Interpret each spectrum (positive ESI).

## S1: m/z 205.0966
TOP (50-100%): 188.069 [C11H10NO2+ (loss of NH3)]
HIGH (15-50%): 205.094 [C11H13N2O2+ (precursor)]
MID (4-15%): 146.059 [C9H8NO+ (loss of C2H5NO)],189.072
Call: Composition C11H13N2O2+; not identified further. Likely class: Indoles and derivatives. Confidence 1.00. Retention time: 86 s.

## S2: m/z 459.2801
TOP (50-100%): 459.280 [C20H43O11+ (precursor)]
HIGH (15-50%): 133.085 [C6H13O3+ (*CCOCCOCCO)],177.112 [C8H17O4+ (*CCOCCOCCOCCO)]
MID (4-15%): 89.060 [C4H9O2+ (*CCOCCO)],221.138 [C10H21O5+ (*CCOCCOCCOCCOCCO)],265.165 [C12H25O6+ (*CCOCCOCCOCCOCCOCCO)],283.176 [C12H27O7+ (*OCCOCCOCCOCCOCCOCCO)],327.201 [C14H31O8+ (*OCCOCCOCCOCCOCCOCCOCCO)],415.255 [C18H39O10+ (loss of C2H4O)]
LOW (0-4%): 309.187
Call: decaethylene glycol, C20H42O11, [M+H]+, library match (level 2). SMILES OCCOCCOCCOCCOCCOCCOCCOCCOCCOCCO. Retention time: 160 s.

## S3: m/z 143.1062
TOP (50-100%): 97.101 [C7H13+ (loss of CH2O2)],125.095 [C8H13O+ (loss of H2O)]
HIGH (15-50%): 143.109
MID (4-15%): 83.087,125.061
Call: Ion C8H15O2+, likely [M+H]+ of C8H14O2; structure open. Confidence 0.97. Retention time: 160 s.
Candidates for C8H14O2 [M+H]+, with the chance of each: CCCC1CCCC(=O)O1, p=0.21; gamma-Octanolactone, CCCCC1CCC(=O)O1, p=0.12; not listed, p=0.67

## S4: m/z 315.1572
TOP (50-100%): 279.138 [C19H19O2+ (loss of 2 H2O)]
HIGH (15-50%): 149.061,211.078,297.149 [C19H21O3+ (loss of H2O)]
MID (4-15%): 161.095 [C11H13O+ (loss of C8H10O3)],179.072,186.131,241.084 [C15H13O3+ (loss of C4H10O)],269.146,280.144
Call: Composition C19H23O4+; not identified further. Confidence 0.92. Retention time: 161 s.

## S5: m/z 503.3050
TOP (50-100%): 503.304 [C22H47O12+ (precursor)]
HIGH (15-50%): 89.059 [C4H9O2+],133.085 [C6H13O3+],177.110 [C8H17O4+]
MID (4-15%): 87.043 [C4H7O2+],239.142 [C17H19O+],265.166,283.173 [C12H27O7+],353.211,415.251 [C18H39O10+ (loss of C4H8O2)]
Call: Composition C22H47O12+; not identified further. Likely class: Organooxygen compounds. Confidence 1.00. Retention time: 165 s.

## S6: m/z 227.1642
TOP (50-100%): 209.152 [C13H21O2+ (loss of H2O)],227.163 [C13H23O3+ (precursor)]
HIGH (15-50%): 127.112 [C8H15O+ (loss of C5H8O2)],151.116,169.120 [C10H17O2+ (loss of C3H6O)],173.134,191.144 [C13H19O+ (loss of 2 H2O)]
MID (4-15%): 95.084,121.095,210.156
Call: Composition C13H23O3+; not identified further. Confidence 0.98. Retention time: 174 s.

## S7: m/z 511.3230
TOP (50-100%): 267.155 [C13H24NaO4+]
MID (4-15%): 181.048 [C9H9O4+],265.104 [C12H18NaO5+],268.159,509.267
Call: Composition C26H48NaO8+; not identified further. Confidence 0.98. Retention time: 179 s.

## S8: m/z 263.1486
TOP (50-100%): 227.126 [C12H19O4+ (loss of 2 H2O)],245.139 [C12H21O5+ (loss of H2O)]
HIGH (15-50%): 189.111 [C9H17O4+ (loss of C3H6O2)],205.084,227.162
MID (4-15%): 97.102 [C7H13+ (loss of C5H10O6)],125.096 [C8H13O+ (loss of C4H10O5)],171.101 [C9H15O3+ (loss of C3H8O3)],190.059,228.124
Call: Ion C12H23O6+, likely [M+H]+ of C12H22O6; structure open. Likely class: Hydroxy acids and derivatives. Confidence 0.95. Retention time: 179 s.

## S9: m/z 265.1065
TOP (50-100%): 205.086 [C12H13O3+ (loss of C2H4O2)]
HIGH (15-50%): 173.059 [C11H9O2+ (loss of C3H8O3)],190.061,217.085 [C13H13O3+ (loss of CH4O2)],235.095 [C13H15O4+ (loss of CH2O)],265.108 [C14H17O5+ (precursor)]
MID (4-15%): 203.071 [C12H11O3+ (loss of C2H6O2)],206.087,209.120,223.098 [C12H15O4+ (loss of C2H2O)]
Call: Composition C14H17O5+; not identified further. Confidence 1.00. Retention time: 183 s.

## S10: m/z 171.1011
TOP (50-100%): 97.100 [C7H13+ (loss of C2H2O3)],125.097 [C8H13O+ (loss of CH2O2)]
HIGH (15-50%): 171.104
MID (4-15%): 83.085 [C6H11+ (loss of C3H4O3)],93.069 [C7H9+ (loss of C2H6O3)],98.105,107.087,135.078,143.110,153.090 [C9H13O2+ (loss of H2O)]
Call: Composition C9H15O3+; not identified further. Confidence 0.98. Retention time: 184 s.

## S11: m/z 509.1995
TOP (50-100%): 181.048 [C9H9O4+]
HIGH (15-50%): 343.100 [C15H19O9+ (loss of C10H14O2)]
MID (4-15%): 182.052,199.059 [C9H11O5+],325.087
Call: Ion C25H33O11+, likely [M+H]+ of C25H32O11; structure open. Likely class: Tannins. Confidence 0.96. Retention time: 196 s.

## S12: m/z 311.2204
TOP (50-100%): 193.158 [C13H21O+ (loss of C5H10O3)],211.167 [C13H23O2+ (loss of C5H8O2)],293.212 [C18H29O3+ (loss of H2O)],294.216,311.220 [C18H31O4+ (precursor)]
HIGH (15-50%): 151.112 [C10H15O+ (loss of C8H16O3)],155.104,169.122 [C10H17O2+ (loss of C8H14O2)],275.194,295.188 [C17H27O4+ (loss of CH4)]
Call: Composition C18H31O4+; not identified further. Confidence 0.95. Retention time: 228 s.

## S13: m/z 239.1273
TOP (50-100%): 163.076 [C10H11O2+ (loss of C3H8O2)]
HIGH (15-50%): 105.033 [C7H5O+ (loss of C6H14O3)],164.079
Call: Ion C13H19O4+, likely [M+H]+ of C13H18O4; structure open. Likely class: Benzene and substituted derivatives. Confidence 1.00. Retention time: 242 s.
Candidates for C13H18O4 [M+H]+, with the chance of each: 1-(2-hydroxypropoxy)propan-2-yl benzoate, CC(O)COCC(C)OC(=O)c1ccccc1, p=0.30; 3-(3-hydroxypropoxy)propyl benzoate, O=C(OCCCOCCCO)c1ccccc1, p=0.12; 2-(2-hydroxypropoxy)propyl benzoate, CC(O)COC(C)COC(=O)c1ccccc1, p=0.06; 1-(1-hydroxypropan-2-yloxy)propan-2-yl benzoate, CC(CO)OCC(C)OC(=O)c1ccccc1, p=0.06; 2-(1-hydroxypropan-2-yloxy)propyl benzoate, CC(CO)OC(C)COC(=O)c1ccccc1, p=0.03; not listed, p=0.43

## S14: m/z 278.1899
TOP (50-100%): 278.189 [C20H24N+ (precursor)]
HIGH (15-50%): 233.133 [C18H17+ (loss of C2H7N)]
MID (4-15%): 117.071 [C9H9+ (loss of C11H15N)],191.085 [C15H11+ (loss of C5H13N)],218.108,234.135
LOW (0-4%): 103.052,155.082,178.075,259.207
Call: Composition C20H24N+; not identified further. Confidence 1.00. Retention time: 249 s.

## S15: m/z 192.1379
TOP (50-100%): 192.138 [C12H18NO+ (precursor)]
MID (4-15%): 119.050 [C8H7O+ (loss of C4H11N)],121.959,161.057
LOW (0-4%): 147.087
Call: Composition C12H18NO+; not identified further. Likely class: Benzene and substituted derivatives. Confidence 0.98. Retention time: 252 s.

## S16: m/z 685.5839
TOP (50-100%): 240.231 [C15H30NO+]
HIGH (15-50%): 241.235,343.295 [C19H39N2O3+],685.583 [C38H77N4O6+ (precursor)]
MID (4-15%): 344.296
Call: Composition C38H77N4O6+; not identified further. Confidence 0.97. Retention time: 277 s.
Candidates for C19H38N2O3 [2M+H]+, with the chance of each: Lauramidopropyl betaine, CCCCCCCCCCCC(=O)NCCC[N+](C)(C)CC(=O)[O-], p=0.30; not listed, p=0.70

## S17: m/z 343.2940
TOP (50-100%): 240.232 [C15H30NO+ (loss of C4H9NO2)]
HIGH (15-50%): 241.234,343.294 [C19H39N2O3+ (precursor)]
Call: Composition C19H39N2O3+; not identified further. Confidence 1.00. Retention time: 280 s.

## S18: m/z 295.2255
TOP (50-100%): 277.217 [C18H29O2+ (loss of H2O)]
HIGH (15-50%): 278.220
MID (4-15%): 95.046,95.087,151.110 [C10H15O+ (loss of C8H16O2)],161.133 [C12H17+ (loss of C6H14O3)],241.195 [C18H25+ (loss of 3 H2O)],249.223,295.225 [C18H31O3+ (precursor)]
Call: Ion C18H31O3+, likely [M+H]+ of C18H30O3; structure open. Confidence 0.84. Retention time: 368 s.

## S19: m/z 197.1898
TOP (50-100%): 179.180 [C13H23+ (loss of H2O)]
HIGH (15-50%): 81.070 [C6H9+ (loss of C7H16O)],95.087,97.102 [C7H13+ (loss of C6H12O)],109.101 [C8H13+ (loss of C5H12O)],123.117 [C9H15+ (loss of C4H10O)],178.133,197.188 [C13H25O+ (precursor)]
MID (4-15%): 96.091,98.108
Call: Composition C13H25O+; not identified further. Confidence 1.00. Retention time: 392 s.

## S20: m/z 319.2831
TOP (50-100%): 151.097 [C6H15O4+ (loss of C12H24)],319.281 [C18H39O4+ (precursor)]
HIGH (15-50%): 133.085,257.252,275.208
MID (4-15%): 90.061,111.118 [C8H15+],152.095,169.192,317.202
Call: Ion C18H39O4+, likely [M+H]+ of C18H38O4; structure open. Confidence 0.96. Retention time: 401 s.
Candidates for C18H38O4 [M+H]+, with the chance of each: Triethylene Glycol Monododecyl Ether, CCCCCCCCCCCCOCCOCCOCCO, p=0.23; not listed, p=0.77

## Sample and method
Organism: Homo sapiens
Mass spectrometer: maXis
Preparation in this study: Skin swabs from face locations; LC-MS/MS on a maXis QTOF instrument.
Treatment: Colgate facial cleanser
Material: facial skin swab
Time: day 1, 24 hours after first use
Title: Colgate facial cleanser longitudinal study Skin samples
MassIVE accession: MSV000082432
